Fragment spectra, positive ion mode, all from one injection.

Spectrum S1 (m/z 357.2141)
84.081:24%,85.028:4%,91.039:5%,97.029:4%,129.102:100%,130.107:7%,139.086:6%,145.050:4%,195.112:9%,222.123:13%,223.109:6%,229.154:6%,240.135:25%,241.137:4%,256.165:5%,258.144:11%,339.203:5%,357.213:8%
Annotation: Composition C16H29N4O5+; not identified further. Estimated probability 0.97. It comes off at 0.6 min.
Fragment ions: m/z 357.213 C16H29N4O5+ precursor; m/z 339.203 C16H27N4O4+ (H2O lost); m/z 258.144 C11H20N3O4+ (C5H9NO lost); m/z 256.165 C12H22N3O3+; m/z 240.135 C11H18N3O3+; m/z 229.154 C11H21N2O3+; m/z 223.109 C11H15N2O3+; m/z 222.123 C11H16N3O2+; m/z 195.112 C10H15N2O2+; m/z 139.086 C7H11N2O+; m/z 129.102 C6H13N2O+; m/z 97.029 C5H5O2+; m/z 91.039 C3H7O3+; m/z 85.028 C4H5O2+; m/z 84.081 C5H10N+
Possible structures (probability): Glu-Lys-Val, CC(C)C(NC(=O)C(CCCCN)NC(=O)C(N)CCC(=O)O)C(=O)O as [M+H-H2O]+, p=0.17; CC(C)C(NC(=O)C(CCCCN)NC(=O)C1CCC(=O)N1)C(=O)O as [M+H]+ (in silico), p=0.11; something else, p=0.72

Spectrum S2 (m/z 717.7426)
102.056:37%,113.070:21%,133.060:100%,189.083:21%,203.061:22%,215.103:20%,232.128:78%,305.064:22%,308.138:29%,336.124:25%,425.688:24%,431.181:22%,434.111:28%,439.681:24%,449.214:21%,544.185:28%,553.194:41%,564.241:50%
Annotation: Unassigned. It comes off at 2.4 min.

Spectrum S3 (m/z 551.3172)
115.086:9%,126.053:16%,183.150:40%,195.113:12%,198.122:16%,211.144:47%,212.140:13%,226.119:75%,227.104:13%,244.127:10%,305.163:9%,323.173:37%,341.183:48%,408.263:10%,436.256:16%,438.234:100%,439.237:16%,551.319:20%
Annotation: Likely formula C26H42N6O7 ([M+H]+, ion C26H43N6O7+). Likely class: Polypeptides. Estimated probability 0.99. It comes off at 2.5 min.
Fragment ions: m/z 551.319 C26H43N6O7+ precursor; m/z 438.234 C20H32N5O6+; m/z 436.256 C21H34N5O5+; m/z 341.183 C15H25N4O5+; m/z 323.173 C15H23N4O4+; m/z 226.119 C10H16N3O3+; m/z 212.140 C10H18N3O2+; m/z 211.144 C11H19N2O2+; m/z 195.113 C10H15N2O2+; m/z 183.150 C10H19N2O+
Possible structures for C26H42N6O7 [M+H]+ (probability): CCC(C)C(N)C(=O)N1CCCC1C(=O)N1CCCC1C(=O)NC(CCC(N)=O)C(=O)N1CCCC1C(=O)O (in silico), p=0.08; CC(C)CC(N)C(=O)N1CCCC1C(=O)N1CCCC1C(=O)NC(CCC(N)=O)C(=O)N1CCCC1C(=O)O (in silico), p=0.04; something else, p=0.88

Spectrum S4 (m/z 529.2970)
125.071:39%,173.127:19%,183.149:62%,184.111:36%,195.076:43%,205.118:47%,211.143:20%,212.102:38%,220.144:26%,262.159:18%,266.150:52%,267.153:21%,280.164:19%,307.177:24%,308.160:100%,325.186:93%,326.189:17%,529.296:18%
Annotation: Likely formula C23H40N6O8 ([M+H]+, ion C23H41N6O8+). Likely class: Carboxylic acids and derivatives. Estimated probability 0.97. It comes off at 2.9 min.
Fragment ions: m/z 529.296 C23H41N6O8+ precursor; m/z 308.160 C15H22N3O4+; m/z 266.150 C13H20N3O3+; m/z 262.159 C19H20N+; m/z 220.144 C12H18N3O+; m/z 212.102 C9H14N3O3+; m/z 205.118 C8H17N2O4+; m/z 195.076 C9H11N2O3+; m/z 183.149 C10H19N2O+; m/z 125.071 C6H9N2O+

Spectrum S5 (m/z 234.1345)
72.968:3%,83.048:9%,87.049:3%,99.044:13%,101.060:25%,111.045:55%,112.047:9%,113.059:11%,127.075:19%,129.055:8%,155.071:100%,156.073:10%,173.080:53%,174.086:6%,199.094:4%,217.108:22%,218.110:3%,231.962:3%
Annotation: Composition C10H20NO5+; not identified further. Estimated probability 1.00. It comes off at 3.0 min.
Fragment ions: m/z 217.108 C10H17O5+ (NH3 lost); m/z 173.080 C8H13O4+ (C2H7NO lost); m/z 155.071 C8H11O3+ (C2H9NO2 lost); m/z 129.055 C6H9O3+; m/z 127.075 C7H11O2+; m/z 113.059 C6H9O2+; m/z 111.045 C6H7O2+; m/z 101.060 C5H9O2+; m/z 99.044 C5H7O2+; m/z 83.048 C5H7O+

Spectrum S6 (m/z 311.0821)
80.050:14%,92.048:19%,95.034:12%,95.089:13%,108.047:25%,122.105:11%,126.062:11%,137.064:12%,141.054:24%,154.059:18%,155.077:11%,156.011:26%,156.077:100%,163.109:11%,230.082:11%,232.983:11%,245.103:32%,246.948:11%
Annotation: [M+H]+ of C12H14N4O4S: Sulfadimethoxine, COc1cc(NS(=O)(=O)c2ccc(N)cc2)nc(OC)n1, or an isomer much like it. Likely class: Benzene and substituted derivatives. Estimated probability 0.93. It comes off at 4.0 min.
Fragment ions: m/z 245.103 C12H13N4O2+ (H2O2S lost); m/z 156.077 C6H10N3O2+; m/z 156.011 C6H6NO2S+; m/z 141.054 C7H9O3+; m/z 108.047 C3H10NOS+; m/z 92.048 C6H6N+; m/z 80.050 C5H6N+
Possible structures for C12H14N4O4S [M+H]+ (probability): Sulfadimethoxine, COc1cc(NS(=O)(=O)c2ccc(N)cc2)nc(OC)n1, p=0.47; Sulfadoxine, COc1ncnc(NS(=O)(=O)c2ccc(N)cc2)c1OC, p=0.23; sulphamoprine, COc1cc(OC)nc(NS(=O)(=O)c2ccc(N)cc2)n1, p=0.22; something else, p=0.08

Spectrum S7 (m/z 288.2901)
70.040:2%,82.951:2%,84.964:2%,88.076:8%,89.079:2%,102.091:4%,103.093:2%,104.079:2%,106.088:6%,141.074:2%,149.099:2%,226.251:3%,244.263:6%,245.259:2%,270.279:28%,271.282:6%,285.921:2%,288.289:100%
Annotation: Composition C17H38NO2+; not identified further. Estimated probability 0.94. It comes off at 5.5 min.
Fragment ions: m/z 288.289 C17H38NO2+ precursor; m/z 270.279 C17H36NO+ (H2O lost); m/z 244.263 C15H34NO+ (C2H4O lost); m/z 226.251 C15H32N+ (C2H6O2 lost); m/z 106.088 C4H12NO2+; m/z 102.091 C5H12NO+; m/z 88.076 C4H10NO+
Possible structures for C17H34O2 [M+NH4]+ (probability): Methyl hexadecanoate, CCCCCCCCCCCCCCCC(=O)OC, p=0.28; FA 17:0, CCCCCCCCCCCCCCCCC(=O)O, p=0.06; something else, p=0.66

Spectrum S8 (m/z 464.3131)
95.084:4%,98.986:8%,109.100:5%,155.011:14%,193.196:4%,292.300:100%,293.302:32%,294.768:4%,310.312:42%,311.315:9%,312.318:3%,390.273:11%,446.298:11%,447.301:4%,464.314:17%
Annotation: Likely formula C23H46NO6P ([M+H]+, ion C23H47NO6P+). Likely class: Glycerophospholipids. Estimated probability 0.96. It comes off at 6.8 min.
Fragment ions: m/z 464.314 C23H47NO6P+ precursor; m/z 310.312 C20H40NO+; m/z 292.300 C20H38N+; m/z 155.011 C3H8O5P+; m/z 109.100 C8H13+; m/z 98.986 H4O4P+
Possible structures for C23H46NO6P [M+H]+ (probability): CCCCCC=CCC=CCCCCCCCCNCCOP(=O)(O)OCC(O)CO (in silico), p=0.14; something else, p=0.86

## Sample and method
Species: Homo sapiens
Acquired on: maXis
Study design: Untargeted LC-MS metabolomics of human breast milk samples to detect maternal drugs and dietary compounds in milk. The runs are milk samples from mothers plus blanks; there is no experimental group design.
Method: RPLC positive mode, maXis impact HD
Material: breast milk
Data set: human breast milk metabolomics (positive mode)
Tags: breast milk, prenatal, drugs
